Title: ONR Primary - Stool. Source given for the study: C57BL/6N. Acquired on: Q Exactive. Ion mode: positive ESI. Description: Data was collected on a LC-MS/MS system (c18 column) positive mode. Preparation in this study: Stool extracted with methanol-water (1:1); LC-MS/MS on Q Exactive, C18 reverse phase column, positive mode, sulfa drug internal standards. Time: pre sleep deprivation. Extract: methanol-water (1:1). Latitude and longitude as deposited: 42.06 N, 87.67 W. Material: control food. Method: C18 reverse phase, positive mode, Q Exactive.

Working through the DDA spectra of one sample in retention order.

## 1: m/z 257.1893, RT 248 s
257.190:999[C18H25O+ (precursor)] 145.101:540[C11H13+] 185.132:407[C14H17+] 131.085:359[C10H11+] 159.117:321[C12H15+] 239.179:319[C18H23+] 171.117:203[C13H15+] 183.117:198[C14H15+] 143.085:194[C11H11+] 157.101:186[C12H13+] 83.049:164[C5H7O+] 173.132:161[C13H17+] 169.101:158[C13H13+] 67.054:150[C5H7+] 95.085:148[C7H11+] 171.029:145 129.070:145[C10H9+] 197.133:136[C15H17+] 119.085:124[C9H11+] 81.070:116[C6H9+] 117.070:115[C9H9+] 153.018:106 109.101:102[C8H13+] 133.101:99[C10H13+] 93.070:97[C7H9+] 91.054:91[C7H7+] 105.070:89[C8H9+] 55.055:88[C4H7+]
Ion formula C18H25O+; adduct and structure open. (p = 1.00)

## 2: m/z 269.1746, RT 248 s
81.070:999[C6H9+] 93.070:736[C7H9+] 67.055:685[C5H7+] 149.133:557[C11H17+] 269.175:460[C15H25O4+ (precursor)] 107.085:457[C8H11+] 251.154:334 79.054:310[C6H7+] 159.117:310[C12H15+] 95.085:290[C7H11+] 121.101:277[C9H13+] 57.034:261[C3H5O+] 83.086:248[C6H11+] 69.070:223[C5H9+] 97.065:196[C6H9O+] 133.101:195[C10H13+] 135.117:193[C10H15+] 91.054:192[C7H7+] 195.138:170[C12H19O2+] 131.085:165[C10H11+] 117.070:139[C9H9+] 111.080:131[C7H11O+] 177.128:125[C12H17O+] 55.055:113[C4H7+] 105.070:95[C8H9+] 109.028:90[C6H5O2+] 83.049:80[C5H7O+] 109.101:69[C8H13+]
Ion formula C15H25O4+; adduct and structure open. (p = 1.00)

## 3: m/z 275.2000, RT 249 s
275.200:999[C18H27O2+ (precursor)] 147.117:287[C11H15+] 105.070:255[C8H9+] 133.101:241[C10H13+] 119.085:211[C9H11+] 91.054:136[C7H7+] 145.101:126[C11H13+] 159.117:123[C12H15+] 95.085:118[C7H11+] 81.070:101[C6H9+] 93.070:95[C7H9+] 131.085:95[C10H11+] 257.190:94[C18H25O+] 107.085:85[C8H11+] 161.132:73[C12H17+] 67.055:72[C5H7+] 173.132:62[C13H17+] 121.101:62[C9H13+] 79.054:62[C6H7+] 239.179:61[C18H23+] 109.101:60[C8H13+] 149.096:56[C10H13O+] 69.070:55[C5H9+] 135.117:51[C10H15+] 55.055:50[C4H7+] 83.086:48[C6H11+] 117.070:47[C9H9+] 163.112:45[C11H15O+]
Ion formula C18H27O2+; adduct and structure open. (p = 1.00)

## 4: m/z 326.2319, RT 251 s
86.096:999[C5H12N+] 132.102:652[C6H14NO2+] 135.117:207[C10H15+] 93.070:179[C7H9+] 107.085:172[C8H11+] 133.101:168[C10H13+] 326.233:157[C18H32NO4+ (precursor)] 81.070:155[C6H9+] 177.127:150[C12H17O+] 95.085:149[C7H11+] 149.132:126[C11H17+] 79.054:101[C6H7+] 83.049:100[C5H7O+] 308.221:100[C18H30NO3+] 109.101:95[C8H13+] 262.216:89[C17H28NO+] 125.096:84[C8H13O+] 97.065:83[C6H9O+] 69.070:79[C5H9+] 67.055:76[C5H7+] 159.117:76 280.227:76[C17H30NO2+] 123.080:76[C8H11O+] 91.054:74[C7H7+] 109.065:69[C7H9O+] 97.101:68[C7H13+] 111.080:68[C7H11O+] 135.080:68
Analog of JA-L-Ile (CCC=CCC1C(=O)CCC1CC(=O)NC(C(=O)O)C(C)CC); mass difference +2.0157, +H2. 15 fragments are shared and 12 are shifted. That gives C18H31NO4 ([M+H]+). The formula is firmer than the structure.

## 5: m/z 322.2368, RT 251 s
322.237:999[C19H32NO3+ (precursor)] 272.201:178[C18H26NO+] 304.226:170[C19H30NO2+] 290.211:99[C18H28NO2+] 109.065:89[C7H9O+] 81.070:82[C6H9+] 277.180:65[C17H25O3+] 107.086:40[C8H11+] 95.086:37[C7H11+] 244.206:37[C17H26N+] 95.049:36[C6H7O+] 93.070:36[C7H9+] 121.101:35[C9H13+] 83.049:34[C5H7O+] 109.101:31[C8H13+] 305.176:31 135.080:31[C9H11O+] 67.055:28[C5H7+] 181.086:28[C10H13O3+] 79.054:27[C6H7+] 190.122:26[C12H16NO+] 151.075:26[C9H11O2+] 119.086:25[C9H11+] 69.070:25[C5H9+] 145.101:25[C11H13+] 263.163:25 121.065:24[C8H9O+] 91.054:23[C7H7+]
Ion formula C19H32NO3+; adduct and structure open. (p = 0.98).
Structure candidates for C19H31NO3 [M+H]+, most likely first: 13-O-methylviriditin, CCCCC(C=C(C)C=CC=CC(=O)N1CCCC1CO)OC: 24%; none of these: 76%

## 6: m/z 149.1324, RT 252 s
149.132:999[C11H17+ (precursor)] 93.070:581[C7H9+] 107.085:520[C8H11+] 81.070:441[C6H9+] 121.101:240[C9H13+] 79.054:201[C6H7+] 67.055:190[C5H7+] 107.049:119 69.070:99[C5H9+] 91.054:69[C7H7+] 95.086:59[C7H11+] 55.055:39[C4H7+] 121.065:39 105.070:37[C8H9+] 131.085:36 83.086:35[C6H11+] 56.050:26 94.073:26 108.089:20 104.052:17 133.031:16 55.018:16 82.073:16 81.034:14 119.086:14 103.054:14 122.105:13 120.089:12
Ion formula C11H17+; adduct and structure open. (p = 1.00) Possibly an in-source product of 2.

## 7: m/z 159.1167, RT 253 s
159.117:999[C12H15+ (precursor)] 131.085:354[C10H11+] 117.070:269[C9H9+] 105.070:71[C8H9+] 91.054:65[C7H7+] 144.093:46[C11H12+•] 81.070:31[C6H9+] 79.054:29[C6H7+] 67.055:26[C5H7+] 157.101:21 132.081:18 93.070:18[C7H9+] 95.085:15[C7H11+] 132.089:15 119.085:15[C9H11+] 130.077:13 57.034:12 85.028:11 131.049:11 129.070:11 103.054:11 118.073:10 115.054:9 118.065:8
Ion formula C12H15+; adduct and structure open. (p = 1.00)

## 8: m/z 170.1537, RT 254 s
170.154:999[C10H20NO+ (precursor)] 72.081:152[C4H10N+] 55.055:132[C4H7+] 128.042:131 97.101:113[C7H13+] 83.086:72[C6H11+] 127.039:68 156.093:48 143.085:43 152.071:42 81.070:39[C6H9+] 107.086:37[C8H11+] 129.070:36 67.055:33[C5H7+] 125.096:33[C8H13O+] 128.950:32 79.055:28[C6H7+] 89.071:27 155.085:25 72.045:23[C3H6NO+] 146.961:22 69.070:21[C5H9+] 86.096:19[C5H12N+] 71.086:17[C5H11+] 134.060:17 85.028:16 83.049:15[C5H7O+] 110.032:15
Ion formula C10H20NO+; adduct and structure open. (p = 0.92)

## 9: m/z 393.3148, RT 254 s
187.148:999[C14H19+] 393.316:584[C28H41O+ (precursor)] 95.085:305[C7H11+] 201.163:288[C15H21+] 145.101:275[C11H13+] 175.148:265[C13H19+] 81.070:260[C6H9+] 119.085:258[C9H11+] 163.148:255[C12H19+] 107.085:245[C8H11+] 375.305:239[C28H39+] 121.101:226[C9H13+] 149.132:221[C11H17+] 189.164:210[C14H21+] 203.143:199[C14H19O+] 219.174:194[C15H23O+] 109.101:190[C8H13+] 159.116:182[C12H15+] 105.070:179[C8H9+] 135.080:177[C9H11O+] 177.163:170[C13H21+] 173.132:163[C13H17+] 185.132:158[C14H17+] 203.179:156[C15H23+] 213.164:156[C16H21+] 133.101:152[C10H13+] 161.132:150[C12H17+] 135.117:147[C10H15+]
Ion formula C28H41O+; adduct and structure open. (p = 0.98)

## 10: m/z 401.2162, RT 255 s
125.096:999[C8H13O+] 97.101:875[C7H13+] 189.112:785[C9H17O4+] 149.096:725[C10H13O+] 121.101:618[C9H13+] 107.085:501[C8H11+] 177.091:453[C11H13O2+] 167.107:440[C10H15O2+] 131.086:369[C10H11+] 213.112:272[C11H17O4+] 83.086:248[C6H11+] 195.101:247[C11H15O3+] 135.080:241[C9H11O+] 93.070:239[C7H9+] 67.055:210[C5H7+] 79.054:209[C6H7+] 133.065:207[C9H9O+] 55.055:206[C4H7+] 81.070:192[C6H9+] 159.080:190[C11H11O+] 171.102:170[C9H15O3+] 117.070:155[C9H9+] 153.091:141[C9H13O2+] 319.190:135[C19H27O4+] 91.054:133[C7H7+] 401.221:130[C20H33O8+ (precursor)] 107.049:129[C7H7O+] 185.118:120[C10H17O3+]
Likely formula C20H32O8 ([M+H]+, ion C20H33O8+). (p = 0.92)

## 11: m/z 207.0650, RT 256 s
175.039:999[C10H7O3+] 119.049:881[C8H7O+] 147.044:782[C9H7O2+] 207.065:651[C11H11O4+ (precursor)] 91.054:490[C7H7+] 192.041:221[C10H8O4+•] 147.117:211 93.070:182[C7H9+] 179.070:182[C10H11O3+] 81.070:162 95.085:161 189.164:157 119.085:132[C9H11+] 107.085:130[C8H11+] 162.055:119 133.101:117 105.070:111[C8H9+] 164.047:106[C9H8O3+•] 79.054:106[C6H7+] 149.132:101 121.101:101 109.101:88 67.055:82[C5H7+] 189.127:77 151.075:76[C9H11O2+] 161.096:76 161.133:70 123.080:63[C8H11O+]
Ion formula C11H11O4+; adduct and structure open. Class: Cinnamic acids and derivatives. (p = 1.00)

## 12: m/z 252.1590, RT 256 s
252.159:999[C14H22NO3+ (precursor)] 111.080:310[C7H11O+] 206.154:162[C13H20NO+] 55.018:137[C3H3O+] 234.149:126[C14H20NO2+] 142.086:77[C7H12NO2+] 96.081:62[C6H10N+] 55.055:47[C4H7+] 83.086:42[C6H11+] 109.065:41[C7H9O+] 136.076:41[C8H10NO+] 95.086:32[C7H11+] 81.070:31[C6H9+] 67.055:26[C5H7+] 188.143:26[C13H18N+] 93.070:23[C7H9+] 140.070:23[C7H10NO2+] 95.049:18[C6H7O+] 107.085:18[C8H11+] 79.054:18[C6H7+] 229.075:18 119.085:17[C9H11+] 121.101:16[C9H13+] 70.065:14[C4H8N+] 168.066:14[C8H10NO3+] 69.070:13[C5H9+] 131.086:13[C10H11+] 124.076:13[C7H10NO+]
Likely formula C14H21NO3 ([M+H]+, ion C14H22NO3+). (p = 0.79)
